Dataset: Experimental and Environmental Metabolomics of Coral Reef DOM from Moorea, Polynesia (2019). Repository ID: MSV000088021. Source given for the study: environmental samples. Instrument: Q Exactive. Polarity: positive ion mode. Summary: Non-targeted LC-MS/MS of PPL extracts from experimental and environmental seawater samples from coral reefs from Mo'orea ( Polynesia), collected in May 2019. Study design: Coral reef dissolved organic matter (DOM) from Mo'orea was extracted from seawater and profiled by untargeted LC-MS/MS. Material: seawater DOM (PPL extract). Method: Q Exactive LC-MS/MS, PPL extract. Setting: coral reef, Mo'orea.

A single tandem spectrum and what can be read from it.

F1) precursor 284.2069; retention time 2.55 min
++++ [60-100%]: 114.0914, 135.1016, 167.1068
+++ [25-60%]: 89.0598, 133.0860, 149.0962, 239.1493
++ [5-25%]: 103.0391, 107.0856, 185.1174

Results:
F1 (284.2069): Composition C12H30NO6+; not identified further.
Peaks:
- m/z 239.1493 C10H23O6+ (loss of C2H7N)
- m/z 185.1174 C10H17O3+ (loss of C2H13NO3)
- m/z 167.1068 C10H15O2+
- m/z 135.1016 C6H15O3+
- m/z 107.0856 C8H11+
- m/z 103.0391 C4H7O3+
- m/z 89.0598 C4H9O2+
